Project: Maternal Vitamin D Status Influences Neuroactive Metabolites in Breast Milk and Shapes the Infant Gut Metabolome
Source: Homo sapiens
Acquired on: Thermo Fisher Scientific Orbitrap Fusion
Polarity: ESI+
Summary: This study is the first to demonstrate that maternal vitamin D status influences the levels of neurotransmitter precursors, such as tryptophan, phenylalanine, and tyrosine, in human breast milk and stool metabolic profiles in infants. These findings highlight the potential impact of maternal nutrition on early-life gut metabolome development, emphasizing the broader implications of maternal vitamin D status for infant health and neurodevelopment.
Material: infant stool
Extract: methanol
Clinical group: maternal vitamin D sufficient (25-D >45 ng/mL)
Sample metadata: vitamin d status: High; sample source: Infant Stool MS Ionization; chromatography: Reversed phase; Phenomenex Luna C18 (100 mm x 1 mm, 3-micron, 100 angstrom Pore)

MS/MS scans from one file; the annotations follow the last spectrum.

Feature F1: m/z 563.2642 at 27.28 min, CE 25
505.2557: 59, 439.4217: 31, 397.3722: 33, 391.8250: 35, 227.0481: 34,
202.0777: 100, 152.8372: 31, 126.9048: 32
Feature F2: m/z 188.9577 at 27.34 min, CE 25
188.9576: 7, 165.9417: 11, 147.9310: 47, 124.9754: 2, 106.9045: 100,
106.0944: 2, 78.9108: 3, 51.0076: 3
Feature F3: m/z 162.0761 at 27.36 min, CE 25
162.0761: 18 <precursor>, 127.8958: 5, 125.9778: 5, 116.0705: 59 <C5H10NO2+ (loss of CH2O2)>, 73.0284: 100 <C3H5O2+ (loss of C3H7NO2)>,
70.0652: 11 <C4H8N+ (loss of C2H4O4)>
Feature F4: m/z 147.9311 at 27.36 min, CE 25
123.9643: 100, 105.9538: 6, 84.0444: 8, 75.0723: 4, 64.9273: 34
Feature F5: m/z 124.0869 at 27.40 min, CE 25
124.0868: 100 <precursor>, 115.9160: 2, 83.0606: 5 <C4H7N2+ (loss of C2H3N)>, 79.0633: 2
Feature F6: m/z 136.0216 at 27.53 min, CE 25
136.0215: 100 <precursor>, 109.0107: 4 <C6H5S+ (loss of HCN)>, 96.0574: 1, 95.0492: 1, 94.0652: 1
Feature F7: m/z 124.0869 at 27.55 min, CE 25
124.0868: 100 <precursor>, 96.0444: 2, 92.0369: 2 <C5H4N2+•>, 83.0604: 5 <C4H7N2+ (loss of C2H3N)>, 67.0528: 2,
63.9146: 2, 60.9689: 1
Feature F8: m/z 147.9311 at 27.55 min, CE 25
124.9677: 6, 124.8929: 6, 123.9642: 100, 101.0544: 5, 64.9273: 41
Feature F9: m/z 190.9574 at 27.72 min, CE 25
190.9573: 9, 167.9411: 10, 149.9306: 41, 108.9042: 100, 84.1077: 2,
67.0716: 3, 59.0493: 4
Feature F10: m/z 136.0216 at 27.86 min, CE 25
136.0215: 100 <precursor>, 126.8277: 1, 109.0106: 5 <C6H5S+ (loss of HCN)>, 104.9489: 1, 104.1025: 1,
94.0653: 1, 67.9138: 1
Feature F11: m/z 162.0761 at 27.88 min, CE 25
162.0758: 17 <precursor>, 116.0705: 72 <C5H10NO2+ (loss of CH2O2)>, 102.9558: 6, 73.0284: 100 <C3H5O2+ (loss of C3H7NO2)>, 70.0653: 12 <C4H8N+ (loss of C2H4O4)>
Feature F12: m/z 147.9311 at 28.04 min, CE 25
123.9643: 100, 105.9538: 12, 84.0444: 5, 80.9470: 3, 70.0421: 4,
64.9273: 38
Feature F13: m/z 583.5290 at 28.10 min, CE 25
548.5114: 6, 547.5092: 8 <C36H67O3+ (loss of 2 H2O)>, 529.4980: 15 <C36H65O2+ (loss of 3 H2O)>, 454.0889: 6, 420.4514: 6,
284.2670: 16, 283.2635: 100 <C18H35O2+>, 266.2560: 12, 265.2527: 88 <C18H33O+>, 247.2422: 35 <C18H31+>,
202.0777: 18, 200.9672: 7, 199.1680: 8, 185.1530: 7 <C11H21O2+>, 176.1072: 6,
139.1116: 9 <C9H15O+>, 86.0466: 6, 85.0050: 6
Feature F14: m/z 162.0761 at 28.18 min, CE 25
162.0760: 23 <precursor>, 116.0705: 59 <C5H10NO2+ (loss of CH2O2)>, 73.0284: 100 <C3H5O2+ (loss of C3H7NO2)>, 70.0652: 10 <C4H8N+ (loss of C2H4O4)>, 64.9932: 7
Feature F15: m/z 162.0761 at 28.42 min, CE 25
162.0760: 11 <precursor>, 150.9362: 16, 150.9298: 11, 138.1057: 8, 116.0706: 69 <C5H10NO2+ (loss of CH2O2)>,
85.9892: 7, 84.0205: 7, 73.0284: 100 <C3H5O2+ (loss of C3H7NO2)>, 70.0650: 7 <C4H8N+ (loss of C2H4O4)>, 56.0304: 8
Feature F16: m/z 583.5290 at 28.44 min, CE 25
548.5101: 8, 547.5079: 6 <C36H67O3+ (loss of 2 H2O)>, 530.5021: 12, 529.4985: 12 <C36H65O2+ (loss of 3 H2O)>, 446.9020: 5,
284.2666: 28, 283.2634: 84 <C18H35O2+>, 266.2564: 32, 265.2527: 100 <C18H33O+>, 249.7460: 5,
248.2458: 17, 247.2421: 41 <C18H31+>, 227.2004: 5 <C14H27O2+>, 213.1851: 6 <C13H25O2+>, 202.0777: 12,
199.1693: 6 <C12H23O2+>, 195.1744: 6 <C13H23O+>, 191.1794: 5 <C14H23+>, 185.1532: 6 <C11H21O2+>, 181.1587: 6 <C12H21O+>,
171.1382: 8 <C10H19O2+>, 163.1480: 6 <C12H19+>, 153.1278: 5 <C10H17O+>, 150.9354: 6, 149.1322: 8 <C11H17+>,
139.1117: 6 <C9H15O+>, 135.1171: 7 <C10H15+>, 129.0910: 5 <C7H13O2+>, 125.0960: 5 <C8H13O+>, 121.1011: 8 <C9H13+>,
111.1171: 5 <C8H15+>, 109.1011: 5 <C8H13+>, 97.1010: 9 <C7H13+>, 95.0855: 11 <C7H11+>, 85.1012: 10 <C6H13+>,
81.0699: 5 <C6H9+>
Feature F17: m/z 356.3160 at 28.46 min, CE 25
356.3164: 7 <precursor>, 242.8766: 4, 202.0777: 11, 150.1397: 3, 144.1695: 3,
119.0895: 11, 118.0861: 100 <C5H12NO2+>, 104.8948: 3, 94.0193: 4, 73.0843: 5,
72.0808: 51 <C4H10N+>
Feature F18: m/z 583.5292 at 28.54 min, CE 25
547.5079: 7 <C36H67O3+ (loss of 2 H2O)>, 529.4984: 12 <C36H65O2+ (loss of 3 H2O)>, 284.2667: 10, 283.2631: 71 <C18H35O2+>, 266.2557: 11,
265.2524: 100 <C18H33O+>, 248.2455: 5, 247.2420: 43 <C18H31+>, 202.0777: 8, 195.1739: 5 <C13H23O+>,
191.1794: 8 <C14H23+>, 185.1536: 7 <C11H21O2+>, 181.1588: 5 <C12H21O+>, 177.1636: 8 <C13H21+>, 171.1377: 5 <C10H19O2+>,
167.1429: 9 <C11H19O+>, 163.1480: 10 <C12H19+>, 157.1222: 6 <C9H17O2+>, 153.1273: 7 <C10H17O+>, 149.1325: 10 <C11H17+>,
143.1060: 6 <C8H15O2+>, 139.1116: 6 <C9H15O+>, 137.1325: 6 <C10H17+>, 135.1169: 14 <C10H15+>, 129.0911: 6 <C7H13O2+>,
125.0961: 8 <C8H13O+>, 123.1169: 8 <C9H15+>, 121.1010: 10 <C9H13+>, 111.1169: 9 <C8H15+>, 111.0805: 6 <C7H11O+>,
109.1013: 9 <C8H13+>, 97.1013: 8 <C7H13+>, 95.0857: 8 <C7H11+>, 85.1013: 9 <C6H13+>, 83.0857: 8 <C6H11+>,
81.0699: 6 <C6H9+>

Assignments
F1 (563.2642): No confident match or formula.
F2 (188.9577): No annotation.
F3 (162.0761): The ion is C6H12NO4+.
F4 (147.9311): Not annotated.
F5 (124.0869): The ion is C6H10N3+. Confidence 0.97.
F6 (136.0216): The ion is C7H6NS+.
F7 (124.0869): The ion is C6H10N3+.
F8 (147.9311): Unassigned.
F9 (190.9574): Unknown.
F10 (136.0216): The ion is C7H6NS+. Confidence 0.96.
F11 (162.0761): The ion is C6H12NO4+. Confidence 0.99.
F12 (147.9311): Unknown.
F13 (583.5290): Likely formula C36H70O5 ([M+H]+, ion C36H71O5+). Likely class: Fatty Acyls.
Candidates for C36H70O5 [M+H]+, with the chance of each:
  12-(12-hydroxyoctadecanoyloxy)octadecanoic acid, CCCCCCC(O)CCCCCCCCCCC(=O)OC(CCCCCC)CCCCCCCCCCC(=O)O (0.16)
  12-(7-hydroxyoctadecanoyloxy)octadecanoic acid, CCCCCCCCCCCC(O)CCCCCC(=O)OC(CCCCCC)CCCCCCCCCCC(=O)O (0.10)
  something else (0.74)
F14 (162.0761): The ion is C6H12NO4+.
F15 (162.0761): The ion is C6H12NO4+. Confidence 0.99.
F16 (583.5290): The ion is C36H71O5+. Likely class: Fatty Acyls.
F17 (356.3160): The ion is C21H42NO3+. Likely class: Carboxylic acids and derivatives. Confidence 0.99.
Candidates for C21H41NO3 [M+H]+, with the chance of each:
  N-Palmitoyl valine, CCCCCCCCCCCCCCCC(=O)NC(C(=O)O)C(C)C (0.16)
  something else (0.84)
F18 (583.5292): Likely formula C36H70O5 ([M+H]+, ion C36H71O5+). Confidence 0.92.
Candidates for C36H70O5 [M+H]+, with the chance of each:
  12-(12-hydroxyoctadecanoyloxy)octadecanoic acid, CCCCCCC(O)CCCCCCCCCCC(=O)OC(CCCCCC)CCCCCCCCCCC(=O)O (0.15)
  12-(7-hydroxyoctadecanoyloxy)octadecanoic acid, CCCCCCCCCCCC(O)CCCCCC(=O)OC(CCCCCC)CCCCCCCCCCC(=O)O (0.08)
  8-hydroxyoctadecanoyl 8-hydroxyoctadecanoate, CCCCCCCCCCC(O)CCCCCCC(=O)OC(=O)CCCCCCC(O)CCCCCCCCCC (0.05)
  something else (0.72)
